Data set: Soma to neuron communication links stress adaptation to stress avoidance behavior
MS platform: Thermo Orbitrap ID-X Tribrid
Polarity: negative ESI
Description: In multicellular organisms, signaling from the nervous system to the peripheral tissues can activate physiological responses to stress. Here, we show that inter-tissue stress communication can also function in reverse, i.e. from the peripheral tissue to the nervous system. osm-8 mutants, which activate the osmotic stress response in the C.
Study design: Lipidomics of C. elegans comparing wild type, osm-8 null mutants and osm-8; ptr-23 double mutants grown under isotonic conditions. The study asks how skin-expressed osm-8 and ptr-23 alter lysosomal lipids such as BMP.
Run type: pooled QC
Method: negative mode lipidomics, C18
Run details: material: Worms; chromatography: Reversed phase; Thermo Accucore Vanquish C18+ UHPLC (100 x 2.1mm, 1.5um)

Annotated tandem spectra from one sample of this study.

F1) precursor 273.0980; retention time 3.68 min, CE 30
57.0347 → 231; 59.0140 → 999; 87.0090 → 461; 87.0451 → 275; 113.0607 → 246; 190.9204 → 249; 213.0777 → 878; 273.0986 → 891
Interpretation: Ion formula C12H17O7-; adduct and structure open.
Annotated peaks: 273.0986 = precursor; 213.0777 = C10H13O5- (loss of C2H4O2); 113.0607 = C6H9O2-; 87.0451 = C4H7O2-; 87.0090 = C3H3O3-; 59.0140 = C2H3O2-; 57.0347 = C3H5O-

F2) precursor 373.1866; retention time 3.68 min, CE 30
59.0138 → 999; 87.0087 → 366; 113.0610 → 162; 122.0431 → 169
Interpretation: Ion formula C18H29O8-; adduct and structure open.
Annotated peaks: 113.0610 = C6H9O2-; 87.0087 = C3H3O3-; 59.0138 = C2H3O2-

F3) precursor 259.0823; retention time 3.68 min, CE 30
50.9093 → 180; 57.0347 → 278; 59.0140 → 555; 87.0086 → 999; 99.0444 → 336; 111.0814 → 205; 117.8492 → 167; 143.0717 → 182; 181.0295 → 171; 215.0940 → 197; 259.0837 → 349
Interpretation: Ion formula C11H15O7-; adduct and structure open.
Annotated peaks: 259.0837 = precursor; 143.0717 = C7H11O3-; 111.0814 = C7H11O-; 99.0444 = C5H7O2-; 87.0086 = C3H3O3-; 59.0140 = C2H3O2-; 57.0347 = C3H5O-

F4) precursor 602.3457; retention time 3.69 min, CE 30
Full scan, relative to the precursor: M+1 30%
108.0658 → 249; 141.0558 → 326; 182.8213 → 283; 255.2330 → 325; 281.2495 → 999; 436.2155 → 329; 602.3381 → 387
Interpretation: Not annotated.

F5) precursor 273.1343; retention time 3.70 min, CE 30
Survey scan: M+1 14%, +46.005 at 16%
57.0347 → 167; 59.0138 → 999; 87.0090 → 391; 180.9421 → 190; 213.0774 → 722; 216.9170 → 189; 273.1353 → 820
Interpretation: Ion formula C13H21O6-; adduct and structure open.
Annotated peaks: 273.1353 = precursor; 213.0774 = C10H13O5- (loss of C3H8O); 87.0090 = C3H3O3-; 59.0138 = C2H3O2-; 57.0347 = C3H5O-

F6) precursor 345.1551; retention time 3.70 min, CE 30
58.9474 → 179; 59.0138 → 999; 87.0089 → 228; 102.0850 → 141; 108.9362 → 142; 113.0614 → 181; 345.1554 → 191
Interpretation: Ion formula C16H25O8-; adduct and structure open.
Annotated peaks: 345.1554 = precursor; 113.0614 = C6H9O2-; 87.0089 = C3H3O3-; 59.0138 = C2H3O2-

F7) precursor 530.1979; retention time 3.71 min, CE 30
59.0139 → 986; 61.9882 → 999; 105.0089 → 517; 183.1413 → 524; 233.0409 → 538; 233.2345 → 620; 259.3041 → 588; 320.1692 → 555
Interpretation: Not annotated.

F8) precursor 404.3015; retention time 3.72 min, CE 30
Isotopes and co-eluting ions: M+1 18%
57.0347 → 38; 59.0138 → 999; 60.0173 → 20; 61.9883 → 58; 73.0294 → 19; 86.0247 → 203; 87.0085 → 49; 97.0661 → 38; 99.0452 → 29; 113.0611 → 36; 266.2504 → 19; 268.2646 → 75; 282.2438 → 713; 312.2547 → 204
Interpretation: Ion formula C21H42NO6-; adduct and structure open. This ion alone may not settle the call.
Annotated peaks: 312.2547 = C18H34NO3- (loss of C3H8O3); 282.2438 = C17H32NO2-; 268.2646 = C17H34NO-; 87.0085 = C3H3O3-; 86.0247 = C3H4NO2-; 59.0138 = C2H3O2-

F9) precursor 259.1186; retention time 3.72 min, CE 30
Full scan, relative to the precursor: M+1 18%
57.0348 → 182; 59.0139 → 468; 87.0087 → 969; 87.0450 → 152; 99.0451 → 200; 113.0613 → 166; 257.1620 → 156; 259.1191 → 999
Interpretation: Ion formula C12H19O6-; adduct and structure open.
Annotated peaks: 259.1191 = precursor; 113.0613 = C6H9O2-; 99.0451 = C5H7O2-; 87.0450 = C4H7O2-; 87.0087 = C3H3O3-; 59.0139 = C2H3O2-; 57.0348 = C3H5O-

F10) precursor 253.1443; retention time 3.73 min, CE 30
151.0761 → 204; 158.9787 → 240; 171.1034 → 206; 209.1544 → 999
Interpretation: Ion formula C14H21O4-; adduct and structure open.
Annotated peaks: 209.1544 = C13H21O2- (loss of CO2); 171.1034 = C9H15O3- (loss of C5H6O); 151.0761 = C9H11O2-
Chance of each structure for C14H22O4 [M-H]-: C=C1C(=O)OC(CCCCCCCC)C1C(=O)O (0.09); none of these (0.91)

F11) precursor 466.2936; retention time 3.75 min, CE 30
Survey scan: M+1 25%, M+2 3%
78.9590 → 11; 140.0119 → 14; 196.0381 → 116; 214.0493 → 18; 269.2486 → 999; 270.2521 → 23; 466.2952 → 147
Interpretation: [M-H]- of LPE 17:0, C22H46NO7P (rule-based lipid annotation). The spectrum gives chain length, not branching or attachment site.
Annotated peaks: 466.2952 = precursor; 269.2486 = C17H33O2-; 196.0381 = C5H11NO5P-

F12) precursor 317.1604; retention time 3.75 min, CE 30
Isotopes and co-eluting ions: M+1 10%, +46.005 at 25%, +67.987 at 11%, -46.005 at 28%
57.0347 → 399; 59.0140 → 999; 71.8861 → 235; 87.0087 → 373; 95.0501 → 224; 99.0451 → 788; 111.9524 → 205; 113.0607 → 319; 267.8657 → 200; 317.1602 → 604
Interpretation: Ion formula C15H25O7-; adduct and structure open.
Annotated peaks: 317.1602 = precursor; 113.0607 = C6H9O2-; 99.0451 = C5H7O2-; 95.0501 = C6H7O-; 87.0087 = C3H3O3-; 59.0140 = C2H3O2-; 57.0347 = C3H5O-

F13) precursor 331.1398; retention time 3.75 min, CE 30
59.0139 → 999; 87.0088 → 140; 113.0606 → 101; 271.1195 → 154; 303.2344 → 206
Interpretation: Ion formula C15H23O8-; adduct and structure open.
Annotated peaks: 271.1195 = C13H19O6- (loss of C2H4O2); 113.0606 = C6H9O2-; 87.0088 = C3H3O3-; 59.0139 = C2H3O2-

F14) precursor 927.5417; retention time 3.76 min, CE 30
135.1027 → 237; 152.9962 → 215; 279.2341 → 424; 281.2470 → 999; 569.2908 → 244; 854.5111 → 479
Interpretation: No confident match or formula.

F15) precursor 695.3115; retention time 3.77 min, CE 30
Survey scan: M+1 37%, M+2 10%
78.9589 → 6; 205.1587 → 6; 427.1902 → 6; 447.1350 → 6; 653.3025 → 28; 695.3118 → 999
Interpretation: Unknown.

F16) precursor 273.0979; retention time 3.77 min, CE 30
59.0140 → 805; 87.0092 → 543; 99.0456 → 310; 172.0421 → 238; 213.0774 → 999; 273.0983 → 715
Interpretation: Ion formula C12H17O7-; adduct and structure open.
Annotated peaks: 273.0983 = precursor; 213.0774 = C10H13O5- (loss of C2H4O2); 99.0456 = C5H7O2-; 87.0092 = C3H3O3-; 59.0140 = C2H3O2-

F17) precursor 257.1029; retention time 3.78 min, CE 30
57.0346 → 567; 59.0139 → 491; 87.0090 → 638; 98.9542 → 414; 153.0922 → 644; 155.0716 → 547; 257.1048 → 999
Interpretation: Ion formula C12H17O6-; adduct and structure open.
Annotated peaks: 257.1048 = precursor; 155.0716 = C8H11O3-; 153.0922 = C9H13O2-; 87.0090 = C3H3O3-; 59.0139 = C2H3O2-; 57.0346 = C3H5O-

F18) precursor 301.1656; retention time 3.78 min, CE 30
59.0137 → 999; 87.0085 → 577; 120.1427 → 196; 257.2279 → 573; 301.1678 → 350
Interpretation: Ion formula C15H25O6-; adduct and structure open.
Annotated peaks: 301.1678 = precursor; 87.0085 = C3H3O3-; 59.0137 = C2H3O2-

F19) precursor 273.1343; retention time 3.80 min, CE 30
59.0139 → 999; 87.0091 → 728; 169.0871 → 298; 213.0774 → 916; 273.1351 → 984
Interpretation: Ion formula C13H21O6-; adduct and structure open.
Annotated peaks: 273.1351 = precursor; 213.0774 = C10H13O5- (loss of C3H8O); 169.0871 = C9H13O3-; 87.0091 = C3H3O3-; 59.0139 = C2H3O2-

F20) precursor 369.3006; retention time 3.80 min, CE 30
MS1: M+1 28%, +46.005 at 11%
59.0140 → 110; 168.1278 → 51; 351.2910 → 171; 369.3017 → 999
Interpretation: Ion formula C22H41O4-; adduct and structure open.
Annotated peaks: 369.3017 = precursor; 351.2910 = C22H39O3- (loss of H2O); 59.0140 = C2H3O2-

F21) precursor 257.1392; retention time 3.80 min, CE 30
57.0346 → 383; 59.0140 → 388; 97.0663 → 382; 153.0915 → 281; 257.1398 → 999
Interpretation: Ion formula C13H21O5-; adduct and structure open.
Annotated peaks: 257.1398 = precursor; 153.0915 = C9H13O2-; 97.0663 = C6H9O-; 59.0140 = C2H3O2-; 57.0346 = C3H5O-

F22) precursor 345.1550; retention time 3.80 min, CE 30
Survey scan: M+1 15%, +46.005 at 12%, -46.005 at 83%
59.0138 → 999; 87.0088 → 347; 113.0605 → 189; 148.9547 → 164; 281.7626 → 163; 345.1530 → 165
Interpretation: Best ion formula, uncertain: C16H25O8-.
Annotated peaks: 345.1530 = precursor; 113.0605 = C6H9O2-; 87.0088 = C3H3O3-; 59.0138 = C2H3O2-

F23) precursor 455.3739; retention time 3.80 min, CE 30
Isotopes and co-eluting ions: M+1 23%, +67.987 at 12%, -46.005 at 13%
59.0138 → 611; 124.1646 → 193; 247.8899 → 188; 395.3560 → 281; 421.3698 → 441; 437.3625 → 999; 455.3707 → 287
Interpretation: Ion formula C27H51O5-; adduct and structure open.
Annotated peaks: 455.3707 = precursor; 437.3625 = C27H49O4- (loss of H2O); 59.0138 = C2H3O2-

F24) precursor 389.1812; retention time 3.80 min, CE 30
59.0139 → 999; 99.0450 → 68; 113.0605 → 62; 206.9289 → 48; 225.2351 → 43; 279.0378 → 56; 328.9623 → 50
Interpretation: Ion formula C18H29O9-; adduct and structure open.
Annotated peaks: 113.0605 = C6H9O2-; 99.0450 = C5H7O2-; 59.0139 = C2H3O2-

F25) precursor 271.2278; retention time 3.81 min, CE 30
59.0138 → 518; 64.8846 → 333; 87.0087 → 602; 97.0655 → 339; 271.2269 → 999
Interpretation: Ion formula C16H31O3-; adduct and structure open.
Annotated peaks: 271.2269 = precursor; 97.0655 = C6H9O-; 87.0087 = C3H3O3-; 59.0138 = C2H3O2-

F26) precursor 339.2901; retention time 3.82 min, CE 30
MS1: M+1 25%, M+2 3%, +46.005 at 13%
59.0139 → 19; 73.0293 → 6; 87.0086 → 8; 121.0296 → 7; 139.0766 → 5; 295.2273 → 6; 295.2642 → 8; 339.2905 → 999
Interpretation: Ion formula C21H39O3-; adduct and structure open.
Annotated peaks: 339.2905 = precursor; 295.2642 = C19H35O2- (loss of C2H4O); 295.2273 = C18H31O3- (loss of C3H8); 139.0766 = C8H11O2-; 87.0086 = C3H3O3-; 73.0293 = C3H5O2-; 59.0139 = C2H3O2-

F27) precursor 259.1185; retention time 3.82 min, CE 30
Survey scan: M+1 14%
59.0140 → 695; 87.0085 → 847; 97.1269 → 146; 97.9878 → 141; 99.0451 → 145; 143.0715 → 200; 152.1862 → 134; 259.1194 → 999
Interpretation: Ion formula C12H19O6-; adduct and structure open.
Annotated peaks: 259.1194 = precursor; 143.0715 = C7H11O3-; 99.0451 = C5H7O2-; 87.0085 = C3H3O3-; 59.0140 = C2H3O2-

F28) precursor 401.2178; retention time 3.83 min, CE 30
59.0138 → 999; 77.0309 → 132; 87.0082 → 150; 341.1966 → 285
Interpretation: Ion formula C20H33O8-; adduct and structure open.
Annotated peaks: 341.1966 = C18H29O6- (loss of C2H4O2); 87.0082 = C3H3O3-; 59.0138 = C2H3O2-

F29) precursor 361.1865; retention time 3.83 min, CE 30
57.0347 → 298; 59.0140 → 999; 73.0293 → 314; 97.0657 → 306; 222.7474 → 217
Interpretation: Ion formula C17H29O8-; adduct and structure open.
Annotated peaks: 97.0657 = C6H9O-; 73.0293 = C3H5O2-; 59.0140 = C2H3O2-; 57.0347 = C3H5O-

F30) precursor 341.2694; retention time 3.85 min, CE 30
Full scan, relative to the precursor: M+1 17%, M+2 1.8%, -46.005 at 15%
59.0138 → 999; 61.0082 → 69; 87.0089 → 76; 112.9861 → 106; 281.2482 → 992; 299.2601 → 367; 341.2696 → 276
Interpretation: Ion formula C20H37O4-; adduct and structure open.
Annotated peaks: 341.2696 = precursor; 281.2482 = C18H33O2- (loss of C2H4O2); 87.0089 = C3H3O3-; 59.0138 = C2H3O2-

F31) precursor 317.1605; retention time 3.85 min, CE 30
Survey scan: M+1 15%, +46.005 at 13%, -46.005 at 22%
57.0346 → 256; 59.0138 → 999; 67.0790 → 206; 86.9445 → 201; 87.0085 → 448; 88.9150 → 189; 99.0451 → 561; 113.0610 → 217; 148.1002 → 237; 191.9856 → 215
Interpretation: Ion formula C15H25O7-; adduct and structure open.
Annotated peaks: 113.0610 = C6H9O2-; 99.0451 = C5H7O2-; 87.0085 = C3H3O3-; 59.0138 = C2H3O2-; 57.0346 = C3H5O-

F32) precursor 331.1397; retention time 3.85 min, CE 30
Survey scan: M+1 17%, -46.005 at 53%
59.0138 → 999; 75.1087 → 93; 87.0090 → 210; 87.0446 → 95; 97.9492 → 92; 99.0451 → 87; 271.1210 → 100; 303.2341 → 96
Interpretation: Ion formula C15H23O8-; adduct and structure open.
Annotated peaks: 99.0451 = C5H7O2-; 87.0446 = C4H7O2-; 87.0090 = C3H3O3-; 59.0138 = C2H3O2-

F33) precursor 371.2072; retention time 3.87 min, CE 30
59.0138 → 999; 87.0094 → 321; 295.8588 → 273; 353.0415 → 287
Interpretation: Ion formula C19H31O7-; adduct and structure open.
Annotated peaks: 87.0094 = C3H3O3-; 59.0138 = C2H3O2-
